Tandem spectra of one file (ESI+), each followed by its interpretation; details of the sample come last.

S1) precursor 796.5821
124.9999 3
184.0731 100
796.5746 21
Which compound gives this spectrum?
Composition C45H83NO8P+; not identified further. Likely class: Glycerophospholipids. Elutes at 1166 s.
Annotated peaks: 184.0731: C5H15NO4P+

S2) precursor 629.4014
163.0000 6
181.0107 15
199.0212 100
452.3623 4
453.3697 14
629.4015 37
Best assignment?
Likely formula C35H58O8 ([M+Na]+, ion C35H58NaO8+). Elutes at 575 s.
Ranked candidates for C35H58O8 [M+Na]+: 14% Cc1c(C)c2c(c(C)c1OC1OC(C(=O)O)C(O)C(O)C1O)CCC(C)(CCCC(C)CCCC(C)CCCC(C)C)O2 (in silico); 86% something else
Annotated peaks: 629.4015: C35H58NaO8+ precursor; 453.3697: C29H50NaO2+; 199.0212: C6H8NaO6+; 181.0107: C6H6NaO5+; 163.0000: C6H4NaO4+

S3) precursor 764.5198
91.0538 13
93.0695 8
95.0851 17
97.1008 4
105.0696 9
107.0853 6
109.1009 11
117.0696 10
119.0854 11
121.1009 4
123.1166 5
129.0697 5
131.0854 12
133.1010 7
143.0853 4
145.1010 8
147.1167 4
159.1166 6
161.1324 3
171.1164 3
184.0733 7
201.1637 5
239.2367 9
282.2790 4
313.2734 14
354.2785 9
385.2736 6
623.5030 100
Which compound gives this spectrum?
Composition C43H75NO8P+; not identified further. Likely class: Glycerophospholipids. Elutes at 1115 s.
Annotated peaks: 623.5030: C41H67O4+; 385.2736: C25H37O3+; 354.2785: C24H36NO+; 313.2734: C19H37O3+; 282.2790: C18H36NO+; 239.2367: C16H31O+; 201.1637: C15H21+; 184.0733: C5H15NO4P+; 159.1166: C12H15+; 145.1010: C11H13+; 143.0853: C11H11+; 133.1010: C10H13+; 131.0854: C10H11+; 129.0697: C10H9+; 123.1166: C9H15+; 121.1009: C9H13+; 119.0854: C9H11+; 117.0696: C9H9+; 109.1009: C8H13+; 107.0853: C8H11+; 105.0696: C8H9+; 95.0851: C7H11+; 93.0695: C7H9+; 91.0538: C7H7+

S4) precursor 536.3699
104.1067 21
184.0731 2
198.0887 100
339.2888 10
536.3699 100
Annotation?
Composition C27H55NO7P+; not identified further. Likely class: Glycerophospholipids. Elutes at 531 s.
Ranked candidates for C27H55NO7P [M]+: 47% CCCCCCCCC=CCCCCCCCC(=O)OCC(O)COP(=O)(OC)OCC[N+](C)(C)C; 5% CCCCCCCCC=CCCCCCCCC(=O)OC(CO)COP(=O)(OC)OCC[N+](C)(C)C (in silico); 48% something else
Annotated peaks: 536.3699: C27H55NO7P+ precursor; 339.2888: C21H39O3+; 198.0887: C6H17NO4P+; 104.1067: C5H14NO+

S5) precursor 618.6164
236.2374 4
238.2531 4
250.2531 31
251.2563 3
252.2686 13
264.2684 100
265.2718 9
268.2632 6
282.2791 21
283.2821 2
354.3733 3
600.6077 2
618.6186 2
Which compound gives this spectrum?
Cer 41:1;O2, C41H81NO3, [M+H-H2O]+; ceramide by its class-specific fragments. Sum composition; the individual chains are not resolved. Elutes at 1486 s.
Annotated peaks: 618.6186: C41H80NO2+ precursor; 282.2791: C18H36NO+; 268.2632: C17H34NO+; 264.2684: C18H34N+; 252.2686: C17H34N+; 250.2531: C17H32N+; 236.2374: C16H30N+

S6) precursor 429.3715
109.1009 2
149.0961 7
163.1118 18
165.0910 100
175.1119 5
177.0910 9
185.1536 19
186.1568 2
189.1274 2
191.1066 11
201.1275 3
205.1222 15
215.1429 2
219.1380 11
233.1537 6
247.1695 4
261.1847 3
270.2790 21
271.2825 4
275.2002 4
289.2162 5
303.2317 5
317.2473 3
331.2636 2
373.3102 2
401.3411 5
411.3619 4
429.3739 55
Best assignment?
Composition C29H49O2+; not identified further. Likely class: Prenol lipids. Elutes at 948 s.
Annotated peaks: 429.3739: C29H49O2+ precursor; 401.3411: C27H45O2+ (loss of C2H4); 303.2317: C20H31O2+; 289.2162: C19H29O2+; 275.2002: C18H27O2+; 233.1537: C15H21O2+; 219.1380: C14H19O2+; 205.1222: C13H17O2+; 191.1066: C12H15O2+; 185.1536: C11H21O2+; 177.0910: C11H13O2+; 175.1119: C12H15O+; 165.0910: C10H13O2+; 163.1118: C11H15O+; 149.0961: C10H13O+

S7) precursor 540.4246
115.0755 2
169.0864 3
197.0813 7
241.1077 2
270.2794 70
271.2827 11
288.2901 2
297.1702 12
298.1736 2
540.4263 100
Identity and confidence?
Ion C31H58NO6+; neutral C31H57NO6, RDBE 4; structure open. Elutes at 808 s.
Annotated peaks: 540.4263: C31H58NO6+ precursor; 297.1702: C16H25O5+; 270.2794: C17H36NO+; 197.0813: C10H13O4+; 169.0864: C9H13O3+

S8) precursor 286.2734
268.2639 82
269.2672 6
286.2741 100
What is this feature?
Likely formula C17H35NO2 ([M+H]+, ion C17H36NO2+). Elutes at 518 s.
Annotated peaks: 286.2741: C17H36NO2+ precursor; 268.2639: C17H34NO+ (loss of H2O)

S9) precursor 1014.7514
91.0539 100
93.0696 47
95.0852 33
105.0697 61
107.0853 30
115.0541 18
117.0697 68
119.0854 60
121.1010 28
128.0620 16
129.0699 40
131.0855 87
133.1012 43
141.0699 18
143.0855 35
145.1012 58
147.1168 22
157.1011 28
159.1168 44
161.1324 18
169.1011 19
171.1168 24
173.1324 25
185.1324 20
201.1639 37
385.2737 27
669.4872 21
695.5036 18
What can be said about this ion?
Ion formula probably C67H100NO6+. Elutes at 1519 s.
Annotated peaks: 695.5036: C47H67O4+; 669.4872: C45H65O4+; 385.2737: C25H37O3+; 201.1639: C15H21+; 185.1324: C14H17+; 173.1324: C13H17+; 171.1168: C13H15+; 169.1011: C13H13+; 161.1324: C12H17+; 159.1168: C12H15+; 157.1011: C12H13+; 147.1168: C11H15+; 145.1012: C11H13+; 143.0855: C11H11+; 141.0699: C11H9+; 133.1012: C10H13+; 131.0855: C10H11+; 129.0699: C10H9+; 128.0620: C10H8+•; 121.1010: C9H13+; 119.0854: C9H11+; 117.0697: C9H9+; 115.0541: C9H7+; 107.0853: C8H11+; 105.0697: C8H9+; 95.0852: C7H11+; 93.0696: C7H9+; 91.0539: C7H7+

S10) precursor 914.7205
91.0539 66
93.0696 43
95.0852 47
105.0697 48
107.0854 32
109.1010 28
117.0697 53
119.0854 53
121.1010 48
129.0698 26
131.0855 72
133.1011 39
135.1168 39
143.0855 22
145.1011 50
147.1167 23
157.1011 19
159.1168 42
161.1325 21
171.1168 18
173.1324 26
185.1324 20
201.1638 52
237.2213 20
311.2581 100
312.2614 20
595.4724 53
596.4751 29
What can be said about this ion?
Likely formula C59H92O6 ([M+NH4]+, ion C59H96NO6+). Likely class: Glycerolipids. Elutes at 1525 s.
Annotated peaks: 595.4724: C39H63O4+; 311.2581: C19H35O3+; 237.2213: C16H29O+; 201.1638: C15H21+; 185.1324: C14H17+; 173.1324: C13H17+; 171.1168: C13H15+; 161.1325: C12H17+; 159.1168: C12H15+; 157.1011: C12H13+; 147.1167: C11H15+; 145.1011: C11H13+; 143.0855: C11H11+; 135.1168: C10H15+; 133.1011: C10H13+; 131.0855: C10H11+; 129.0698: C10H9+; 121.1010: C9H13+; 119.0854: C9H11+; 117.0697: C9H9+; 109.1010: C8H13+; 107.0854: C8H11+; 105.0697: C8H9+; 95.0852: C7H11+; 93.0696: C7H9+; 91.0539: C7H7+

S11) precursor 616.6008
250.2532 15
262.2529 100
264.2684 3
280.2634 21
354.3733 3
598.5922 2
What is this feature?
Composition C41H78NO2+; not identified further. Likely class: Fatty Acyls. Elutes at 1439 s.
Annotated peaks: 280.2634: C18H34NO+; 262.2529: C18H32N+; 250.2532: C17H32N+

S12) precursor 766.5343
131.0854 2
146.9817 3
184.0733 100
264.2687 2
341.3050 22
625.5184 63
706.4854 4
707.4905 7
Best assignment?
Composition C43H77NO8P+; not identified further. Likely class: Glycerophospholipids. Elutes at 1183 s.
Annotated peaks: 625.5184: C41H69O4+; 341.3050: C21H41O3+; 184.0733: C5H15NO4P+

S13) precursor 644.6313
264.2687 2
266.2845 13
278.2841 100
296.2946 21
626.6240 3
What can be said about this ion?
Composition C43H82NO2+; not identified further. Likely class: Sphingolipids. Elutes at 1474 s.
Annotated peaks: 296.2946: C19H38NO+; 278.2841: C19H36N+; 266.2845: C18H36N+

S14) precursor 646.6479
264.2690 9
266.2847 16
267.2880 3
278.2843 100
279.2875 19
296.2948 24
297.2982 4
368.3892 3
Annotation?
Composition C43H84NO2+; not identified further. Likely class: Sphingolipids. Elutes at 1520 s.
Annotated peaks: 296.2948: C19H38NO+; 278.2843: C19H36N+; 266.2847: C18H36N+; 264.2690: C18H34N+

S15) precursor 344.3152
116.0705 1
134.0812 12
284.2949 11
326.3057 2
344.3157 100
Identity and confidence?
Composition C20H42NO3+; not identified further. Elutes at 652 s.
Annotated peaks: 344.3157: C20H42NO3+ precursor; 326.3057: C20H40NO2+ (loss of H2O); 284.2949: C18H38NO+ (loss of C2H4O2); 134.0812: C5H12NO3+; 116.0705: C5H10NO2+

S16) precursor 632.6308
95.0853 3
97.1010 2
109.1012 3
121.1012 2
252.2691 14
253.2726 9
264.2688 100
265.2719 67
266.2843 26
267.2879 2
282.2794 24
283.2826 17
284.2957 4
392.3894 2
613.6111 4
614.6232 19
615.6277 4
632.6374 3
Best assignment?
Composition C42H82NO2+; not identified further. Likely class: Sphingolipids. Elutes at 1454 s.
Annotated peaks: 632.6374: C42H82NO2+ precursor; 614.6232: C42H80NO+ (loss of H2O); 284.2957: C18H38NO+; 282.2794: C18H36NO+; 266.2843: C18H36N+; 264.2688: C18H34N+; 252.2691: C17H34N+

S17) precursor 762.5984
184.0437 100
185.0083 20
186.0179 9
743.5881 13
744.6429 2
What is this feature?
Composition C42H85NO8P+; not identified further. Likely class: Glycerophospholipids. Elutes at 1309 s.

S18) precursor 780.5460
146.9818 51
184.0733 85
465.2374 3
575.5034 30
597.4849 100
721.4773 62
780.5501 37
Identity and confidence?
Likely formula C42H80NO8P ([M+Na]+, ion C42H80NNaO8P+). Likely class: Glycerophospholipids. Elutes at 1134 s.
Annotated peaks: 780.5501: C42H80NNaO8P+ precursor; 721.4773: C39H71NaO8P+ (loss of C3H9N); 575.5034: C37H67O4+; 146.9818: C2H5NaO4P+

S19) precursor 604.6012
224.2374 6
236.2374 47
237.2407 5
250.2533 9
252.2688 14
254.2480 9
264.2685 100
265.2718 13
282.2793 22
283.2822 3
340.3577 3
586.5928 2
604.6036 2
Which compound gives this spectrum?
[M+H-H2O]+ of Cer 40:1;O2, C40H79NO3 (rule-based lipid annotation). Sum composition; the individual chains are not resolved. Elutes at 1459 s.
Annotated peaks: 604.6036: C40H78NO2+ precursor; 282.2793: C18H36NO+; 264.2685: C18H34N+; 254.2480: C16H32NO+; 252.2688: C17H34N+; 250.2533: C17H32N+; 236.2374: C16H30N+; 224.2374: C15H30N+

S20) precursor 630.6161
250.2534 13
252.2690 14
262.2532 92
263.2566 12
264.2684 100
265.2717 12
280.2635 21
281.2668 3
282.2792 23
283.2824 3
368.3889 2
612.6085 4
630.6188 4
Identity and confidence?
Fragments are those of a ceramide. Mass fits Cer 42:2;O2, C42H81NO3, as [M+H-H2O]+. Elutes at 1462 s.
Annotated peaks: 630.6188: C42H80NO2+ precursor; 612.6085: C42H78NO+ (loss of H2O); 282.2792: C18H36NO+; 280.2635: C18H34NO+; 264.2684: C18H34N+; 262.2532: C18H32N+; 252.2690: C17H34N+; 250.2534: C17H32N+

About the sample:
Organism: Homo sapiens
This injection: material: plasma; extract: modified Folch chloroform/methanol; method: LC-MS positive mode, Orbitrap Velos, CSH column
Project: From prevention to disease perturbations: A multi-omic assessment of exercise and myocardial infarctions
